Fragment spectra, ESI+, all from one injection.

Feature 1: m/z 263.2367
• mz 263.2367; height 1000; annotation C18H31O+ precursor
• mz 245.2262; height 796; annotation C18H29+ (loss of H2O)
• mz 189.1641; height 385; annotation C14H21+ (loss of C4H10O)
• mz 149.1321; height 369; annotation C11H17+
• mz 75.0259; height 344
• mz 95.0853; height 291; annotation C7H11+
• mz 81.0697; height 263; annotation C6H9+
• mz 123.1167; height 259; annotation C9H15+
• mz 137.1326; height 250; annotation C10H17+
• mz 109.1012; height 244; annotation C8H13+
• mz 121.1012; height 209; annotation C9H13+
• mz 175.1480; height 206; annotation C13H19+ (loss of C5H12O)
• mz 163.1479; height 204; annotation C12H19+
• mz 135.1166; height 109; annotation C10H15+
• mz 139.1115; height 106; annotation C9H15O+
• mz 227.1790; height 89
• mz 245.1885; height 80
• mz 246.2290; height 76
• mz 93.0696; height 74; annotation C7H9+
• mz 105.0697; height 68; annotation C8H9+
• mz 107.0851; height 64; annotation C8H11+
• mz 207.1733; height 59; annotation C14H23O+ (loss of C4H8)
• mz 97.1010; height 59; annotation C7H13+
• mz 147.1167; height 56; annotation C11H15+
• mz 202.8233; height 54
• mz 119.0855; height 53; annotation C9H11+
• mz 149.0959; height 51; annotation C10H13O+
• mz 61.0230; height 41
Assignment: The ion is C18H31O+. Retention time: 11.0 min.

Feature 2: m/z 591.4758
• mz 191.1791; height 1000; annotation C14H23+
• mz 287.2361; height 423; annotation C20H31O+
• mz 269.2251; height 284; annotation C20H29+
• mz 297.2216; height 202; annotation C21H29O+
• mz 109.1010; height 178; annotation C8H13+
• mz 95.0853; height 171; annotation C7H11+
• mz 135.1170; height 141; annotation C10H15+
• mz 161.1325; height 60; annotation C12H17+
• mz 149.1328; height 57; annotation C11H17+
• mz 213.1647; height 57
• mz 123.1164; height 52; annotation C9H15+
• mz 121.1010; height 52; annotation C9H13+
• mz 159.1168; height 46; annotation C12H15+
• mz 229.1962; height 45
• mz 107.0852; height 44; annotation C8H11+
• mz 199.1479; height 43; annotation C15H19+
• mz 175.1474; height 42; annotation C13H19+
• mz 147.1167; height 37
• mz 187.1470; height 36
• mz 465.8256; height 36
• mz 81.0698; height 34
• mz 105.0696; height 34
• mz 163.1480; height 33
• mz 133.1012; height 32
• mz 93.0691; height 31
• mz 192.1821; height 31
Assignment: The ion is C40H63O3+. This ion alone may not settle the call. Retention time: 11.0 min.

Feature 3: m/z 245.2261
• mz 245.2260; height 1000; annotation C18H29+ precursor
• mz 149.1322; height 977; annotation C11H17+ (loss of C7H12)
• mz 121.1009; height 764; annotation C9H13+
• mz 95.0853; height 627; annotation C7H11+
• mz 107.0854; height 548; annotation C8H11+
• mz 81.0698; height 468; annotation C6H9+
• mz 135.1166; height 406; annotation C10H15+
• mz 163.1478; height 384; annotation C12H19+ (loss of C6H10)
• mz 109.1011; height 311; annotation C8H13+
• mz 123.1168; height 308; annotation C9H15+
• mz 189.1637; height 286; annotation C14H21+ (loss of C4H8)
• mz 137.1326; height 269; annotation C10H17+
• mz 97.1011; height 248; annotation C7H13+
• mz 175.1482; height 202; annotation C13H19+ (loss of C5H10)
• mz 147.1170; height 201; annotation C11H15+ (loss of C7H14)
• mz 93.0698; height 196; annotation C7H9+
• mz 161.1324; height 190; annotation C12H17+ (loss of C6H12)
• mz 69.0698; height 110; annotation C5H9+
• mz 105.0700; height 85; annotation C8H9+
• mz 55.0543; height 79; annotation C4H7+
• mz 119.0853; height 70; annotation C9H11+
• mz 133.1003; height 59; annotation C10H13+
• mz 79.0541; height 57; annotation C6H7+
• mz 150.1354; height 55
• mz 107.0492; height 55
• mz 67.0542; height 50; annotation C5H7+
• mz 83.0851; height 49; annotation C6H11+
• mz 151.1491; height 46
Assignment: The ion is C18H29+. Possibly an in-source product of scan 1. Retention time: 11.1 min.

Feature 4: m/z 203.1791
• mz 203.1790; height 1000; annotation C15H23+ precursor
• mz 147.1166; height 614; annotation C11H15+ (loss of C4H8)
• mz 133.1010; height 366; annotation C10H13+ (loss of C5H10)
• mz 95.0854; height 361; annotation C7H11+
• mz 105.0698; height 358; annotation C8H9+ (loss of C7H14)
• mz 119.0854; height 320; annotation C9H11+ (loss of C6H12)
• mz 109.1009; height 268; annotation C8H13+ (loss of C7H10)
• mz 81.0698; height 244; annotation C6H9+
• mz 107.0853; height 225; annotation C8H11+ (loss of C7H12)
• mz 161.1322; height 191; annotation C12H17+ (loss of C3H6)
• mz 121.1007; height 179; annotation C9H13+ (loss of C6H10)
• mz 93.0698; height 143; annotation C7H9+
• mz 175.1480; height 88; annotation C13H19+ (loss of C2H4)
• mz 123.1161; height 75; annotation C9H15+ (loss of C6H8)
• mz 67.0540; height 65; annotation C5H7+
• mz 91.0539; height 63; annotation C7H7+
• mz 135.1165; height 60; annotation C10H15+ (loss of C5H8)
• mz 79.0538; height 37; annotation C6H7+
• mz 115.0384; height 36
• mz 157.0492; height 36
• mz 83.0851; height 34; annotation C6H11+
• mz 69.0696; height 33; annotation C5H9+
• mz 161.0954; height 32
• mz 133.0491; height 27
• mz 148.1193; height 26
• mz 185.1162; height 24
• mz 57.0701; height 20
• mz 139.1112; height 19
• mz 97.1010; height 18
• mz 97.0296; height 13
• mz 67.9893; height 13
• mz 61.9109; height 13
Assignment: The ion is C15H23+. Retention time: 11.1 min.

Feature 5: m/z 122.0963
• mz 122.0964; height 1000; annotation C8H12N+ precursor
• mz 81.0700; height 102; annotation C6H9+ (loss of C2H3N)
• mz 95.0490; height 79
• mz 79.0543; height 31; annotation C6H7+ (loss of C2H5N)
• mz 70.0125; height 29
• mz 67.0540; height 23; annotation C5H7+ (loss of C3H5N)
• mz 95.0858; height 17; annotation C7H11+ (loss of HCN)
• mz 93.0696; height 15; annotation C7H9+ (loss of CH3N)
Assignment: The ion is C8H12N+. Retention time: 11.2 min.

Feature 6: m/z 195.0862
• mz 81.0334; height 1000; annotation C5H5O+
• mz 109.0283; height 281; annotation C6H5O2+ (loss of CH10O4)
• mz 113.9637; height 139
• mz 89.0596; height 79; annotation C4H9O2+
• mz 177.0541; height 59
• mz 85.0283; height 58; annotation C4H5O2+
• mz 127.0392; height 49; annotation C6H7O3+ (loss of CH8O3)
• mz 82.0364; height 42
• mz 69.0333; height 39
• mz 71.0488; height 37
• mz 163.0751; height 37
• mz 99.0439; height 33
• mz 112.9668; height 28
Assignment: Ion C7H15O6+, likely [M+H]+ of C7H14O6; structure open. Likely class: Organooxygen compounds. Retention time: 11.3 min.
Ranked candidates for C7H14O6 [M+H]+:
  Quebrachitol, COC1C(O)C(O)C(O)C(O)C1O, p=0.21
  something else, p=0.79

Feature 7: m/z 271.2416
• mz 271.2414; height 1000; annotation C20H31+ precursor
• mz 95.0854; height 675; annotation C7H11+
• mz 175.1479; height 618; annotation C13H19+ (loss of C7H12)
• mz 81.0697; height 602; annotation C6H9+
• mz 147.1166; height 568; annotation C11H15+
• mz 109.1010; height 532; annotation C8H13+
• mz 121.1010; height 531; annotation C9H13+
• mz 133.1009; height 520; annotation C10H13+
• mz 105.0697; height 508; annotation C8H9+
• mz 189.1635; height 481; annotation C14H21+ (loss of C6H10)
• mz 119.0853; height 435; annotation C9H11+
• mz 215.1790; height 408; annotation C16H23+ (loss of C4H8)
• mz 107.0853; height 401; annotation C8H11+
• mz 161.1322; height 394; annotation C12H17+
• mz 187.1479; height 360; annotation C14H19+ (loss of C6H12)
• mz 149.1322; height 353; annotation C11H17+
• mz 93.0697; height 339; annotation C7H9+
• mz 123.1166; height 326; annotation C9H15+
• mz 135.1166; height 315; annotation C10H15+
• mz 137.1322; height 298; annotation C10H17+
• mz 201.1632; height 266; annotation C15H21+ (loss of C5H10)
• mz 163.1479; height 213; annotation C12H19+
• mz 230.2113; height 208
• mz 91.0540; height 179; annotation C7H7+
• mz 67.0542; height 150; annotation C5H7+
• mz 173.1321; height 148; annotation C13H17+ (loss of C7H14)
• mz 145.1008; height 139; annotation C11H13+
• mz 79.0540; height 129; annotation C6H7+
• mz 159.1167; height 125; annotation C12H15+
• mz 131.0856; height 121; annotation C10H11+
• mz 69.0698; height 117; annotation C5H9+
• mz 229.1945; height 109; annotation C17H25+ (loss of C3H6)
• mz 177.1637; height 98; annotation C13H21+ (loss of C7H10)
• mz 83.0853; height 84; annotation C6H11+
• mz 97.1009; height 64; annotation C7H13+
• mz 176.1510; height 64
Assignment: The ion is C20H31+. Retention time: 11.4 min.

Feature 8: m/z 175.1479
• mz 175.1478; height 1000; annotation C13H19+ precursor
• mz 133.1014; height 463; annotation C10H13+ (loss of C3H6)
• mz 119.0857; height 429; annotation C9H11+ (loss of C4H8)
• mz 81.0696; height 273; annotation C6H9+ (loss of C7H10)
• mz 105.0699; height 226; annotation C8H9+ (loss of C5H10)
• mz 73.0647; height 114
• mz 147.1170; height 112; annotation C11H15+ (loss of C2H4)
• mz 91.0539; height 95; annotation C7H7+ (loss of C6H12)
• mz 93.0696; height 84; annotation C7H9+ (loss of C6H10)
• mz 89.0595; height 83
• mz 95.0854; height 69; annotation C7H11+ (loss of C6H8)
• mz 135.1008; height 64
• mz 76.1065; height 52
• mz 106.1024; height 49
• mz 117.1306; height 49
• mz 53.9307; height 43
Assignment: The ion is C13H19+. Retention time: 11.4 min.

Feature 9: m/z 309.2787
• mz 163.1483; height 1000; annotation C12H19+
• mz 291.2679; height 525; annotation C20H35O+ (loss of H2O)
• mz 149.1325; height 484; annotation C11H17+
• mz 109.1011; height 393; annotation C8H13+
• mz 205.1948; height 379; annotation C15H25+
• mz 95.0855; height 308; annotation C7H11+
• mz 123.1170; height 275; annotation C9H15+
• mz 191.1795; height 174; annotation C14H23+
• mz 81.0699; height 141; annotation C6H9+
• mz 107.0855; height 135; annotation C8H11+
• mz 137.1329; height 123; annotation C10H17+
• mz 135.1166; height 111; annotation C10H15+
• mz 121.1010; height 98; annotation C9H13+
• mz 177.1639; height 97; annotation C13H21+
• mz 69.0698; height 76; annotation C5H9+
• mz 241.7867; height 72
• mz 142.9106; height 69
• mz 59.0491; height 63; annotation C3H7O+
• mz 52.9784; height 55
• mz 59.9819; height 54
Assignment: The ion is C20H37O2+. Likely class: Prenol lipids. Retention time: 11.4 min.

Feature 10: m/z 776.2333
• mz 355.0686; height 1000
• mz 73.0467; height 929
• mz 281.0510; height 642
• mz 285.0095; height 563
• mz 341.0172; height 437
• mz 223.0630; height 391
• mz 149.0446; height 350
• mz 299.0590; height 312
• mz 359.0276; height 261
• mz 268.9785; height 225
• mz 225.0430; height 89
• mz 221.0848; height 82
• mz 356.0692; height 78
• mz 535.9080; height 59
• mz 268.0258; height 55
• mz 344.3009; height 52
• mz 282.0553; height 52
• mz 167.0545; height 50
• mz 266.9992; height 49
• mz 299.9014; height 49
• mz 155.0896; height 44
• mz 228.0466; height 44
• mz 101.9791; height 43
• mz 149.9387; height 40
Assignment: No annotation. Retention time: 11.5 min.

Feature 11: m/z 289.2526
• mz 191.1794; height 1000; annotation C14H23+ (loss of C6H10O)
• mz 133.1008; height 321; annotation C10H13+
• mz 149.1327; height 311; annotation C11H17+
• mz 95.0852; height 308; annotation C7H11+
• mz 123.1165; height 306; annotation C9H15+
• mz 135.1168; height 302; annotation C10H15+
• mz 109.1010; height 284; annotation C8H13+
• mz 271.2418; height 283; annotation C20H31+ (loss of H2O)
• mz 81.0697; height 250; annotation C6H9+
• mz 107.0855; height 241; annotation C8H11+
• mz 121.1009; height 226; annotation C9H13+
• mz 163.1485; height 139; annotation C12H19+
• mz 161.1326; height 135; annotation C12H17+
• mz 105.0699; height 134; annotation C8H9+
• mz 147.1168; height 133; annotation C11H15+
• mz 270.2292; height 125
• mz 175.1475; height 96; annotation C13H19+
• mz 119.0848; height 93; annotation C9H11+
• mz 159.1170; height 91; annotation C12H15+
• mz 93.0699; height 90; annotation C7H9+
• mz 75.0259; height 74
• mz 150.1348; height 72
• mz 67.0541; height 71; annotation C5H7+
• mz 145.1009; height 71; annotation C11H13+
• mz 215.1799; height 70; annotation C16H23+ (loss of C4H10O)
• mz 217.1939; height 68; annotation C16H25+ (loss of C4H8O)
• mz 137.1325; height 58; annotation C10H17+
• mz 235.1653; height 52
• mz 58.9393; height 45
• mz 57.0697; height 45; annotation C4H9+
Assignment: The ion is C20H33O+. Retention time: 11.6 min.

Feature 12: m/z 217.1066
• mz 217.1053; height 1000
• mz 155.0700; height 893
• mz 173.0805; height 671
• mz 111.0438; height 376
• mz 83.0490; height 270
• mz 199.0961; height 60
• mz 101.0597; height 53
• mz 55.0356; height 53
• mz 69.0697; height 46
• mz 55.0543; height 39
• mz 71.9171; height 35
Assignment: No annotation. Retention time: 11.6 min.

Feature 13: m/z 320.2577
• mz 111.0440; height 1000; annotation C6H7O2+
• mz 137.1323; height 706; annotation C10H17+
• mz 303.2315; height 582; annotation C20H31O2+ (loss of NH3)
• mz 187.1481; height 556; annotation C14H19+
• mz 191.1789; height 426; annotation C14H23+
• mz 109.1011; height 368; annotation C8H13+
• mz 95.0854; height 357; annotation C7H11+
• mz 81.0697; height 286; annotation C6H9+
• mz 123.1167; height 280; annotation C9H15+
• mz 285.2220; height 231; annotation C20H29O+ (loss of H2O + NH3)
• mz 121.1012; height 214; annotation C9H13+
• mz 188.1519; height 210
• mz 135.1165; height 204; annotation C10H15+
• mz 175.1486; height 182; annotation C13H19+
• mz 133.1007; height 173; annotation C10H13+
• mz 107.0855; height 117; annotation C8H11+
• mz 161.1325; height 109; annotation C12H17+
• mz 149.1327; height 107; annotation C11H17+
• mz 243.2104; height 104; annotation C18H27+ (loss of C2H7NO2)
• mz 193.1963; height 96
• mz 119.0854; height 94; annotation C9H11+
• mz 161.0959; height 93; annotation C11H13O+
• mz 163.1476; height 90; annotation C12H19+
• mz 215.1441; height 89
• mz 267.2098; height 88; annotation C20H27+ (loss of 2 H2O + NH3)
• mz 173.1327; height 87; annotation C13H17+
• mz 257.2263; height 86; annotation C19H29+ (loss of CH5NO2)
• mz 186.2219; height 86; annotation C12H28N+
• mz 201.1638; height 84; annotation C15H21+
• mz 147.1166; height 72; annotation C11H15+
• mz 203.1431; height 72; annotation C14H19O+
• mz 67.0542; height 71; annotation C5H7+
• mz 149.0963; height 64; annotation C10H13O+
• mz 189.1264; height 64; annotation C13H17O+
• mz 189.1639; height 62; annotation C14H21+
• mz 69.0700; height 60; annotation C5H9+
Assignment: The ion is C20H34NO2+. Retention time: 11.7 min.

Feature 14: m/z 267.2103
• mz 267.2109; height 1000; annotation C20H27+ precursor
• mz 183.1166; height 667; annotation C14H15+ (loss of C6H12)
• mz 197.1316; height 514; annotation C15H17+ (loss of C5H10)
• mz 211.1481; height 448; annotation C16H19+ (loss of C4H8)
• mz 171.1165; height 395; annotation C13H15+ (loss of C7H12)
• mz 185.1324; height 363; annotation C14H17+ (loss of C6H10)
• mz 98.9838; height 328
• mz 225.1635; height 97; annotation C17H21+ (loss of C3H6)
• mz 155.0852; height 82; annotation C12H11+
• mz 244.0890; height 76
• mz 82.0154; height 64
• mz 94.9513; height 63
• mz 118.8407; height 63
• mz 55.0544; height 60; annotation C4H7+
Assignment: The ion is C20H27+. Retention time: 11.8 min.

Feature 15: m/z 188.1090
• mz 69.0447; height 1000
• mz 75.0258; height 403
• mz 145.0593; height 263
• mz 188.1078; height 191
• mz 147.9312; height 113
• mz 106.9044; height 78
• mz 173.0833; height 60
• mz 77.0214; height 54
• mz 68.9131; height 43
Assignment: Not annotated. Retention time: 11.9 min.

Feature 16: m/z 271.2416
• mz 175.1480; height 1000; annotation C13H19+ (loss of C7H12)
• mz 271.2414; height 777; annotation C20H31+ precursor
• mz 230.2101; height 481
• mz 133.1011; height 453; annotation C10H13+
• mz 95.0853; height 353; annotation C7H11+
• mz 105.0698; height 344; annotation C8H9+
• mz 189.1632; height 298; annotation C14H21+ (loss of C6H10)
• mz 109.1011; height 295; annotation C8H13+
• mz 119.0854; height 283; annotation C9H11+
• mz 147.1169; height 282; annotation C11H15+
• mz 81.0697; height 275; annotation C6H9+
• mz 123.1166; height 274; annotation C9H15+
• mz 187.1478; height 262; annotation C14H19+ (loss of C6H12)
• mz 121.1009; height 156; annotation C9H13+
• mz 215.1790; height 155; annotation C16H23+ (loss of C4H8)
• mz 107.0856; height 151; annotation C8H11+
• mz 93.0697; height 138; annotation C7H9+
• mz 161.1325; height 113; annotation C12H17+
• mz 176.1512; height 98
• mz 163.1480; height 87; annotation C12H19+
• mz 149.1326; height 86; annotation C11H17+
• mz 177.1637; height 70; annotation C13H21+ (loss of C7H10)
• mz 62.0236; height 70
• mz 151.0856; height 59
• mz 79.0540; height 57; annotation C6H7+
• mz 57.0701; height 55; annotation C4H9+
Assignment: The ion is C20H31+. Retention time: 12.4 min.

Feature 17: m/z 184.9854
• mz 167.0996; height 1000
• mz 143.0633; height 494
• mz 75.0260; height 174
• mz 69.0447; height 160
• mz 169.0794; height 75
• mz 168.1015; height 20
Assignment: No confident match or formula. Retention time: 12.6 min.

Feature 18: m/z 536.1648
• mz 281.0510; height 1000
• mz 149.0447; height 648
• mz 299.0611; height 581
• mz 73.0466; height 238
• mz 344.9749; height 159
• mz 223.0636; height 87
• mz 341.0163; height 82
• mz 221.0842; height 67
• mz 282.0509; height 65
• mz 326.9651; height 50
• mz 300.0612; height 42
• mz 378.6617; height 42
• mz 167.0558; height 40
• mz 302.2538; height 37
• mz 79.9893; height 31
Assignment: Not annotated. Retention time: 12.7 min.

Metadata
The study covers: Aspergillaceae sp., Meruliaceae sp.
MS platform: Q Exactive Plus
Study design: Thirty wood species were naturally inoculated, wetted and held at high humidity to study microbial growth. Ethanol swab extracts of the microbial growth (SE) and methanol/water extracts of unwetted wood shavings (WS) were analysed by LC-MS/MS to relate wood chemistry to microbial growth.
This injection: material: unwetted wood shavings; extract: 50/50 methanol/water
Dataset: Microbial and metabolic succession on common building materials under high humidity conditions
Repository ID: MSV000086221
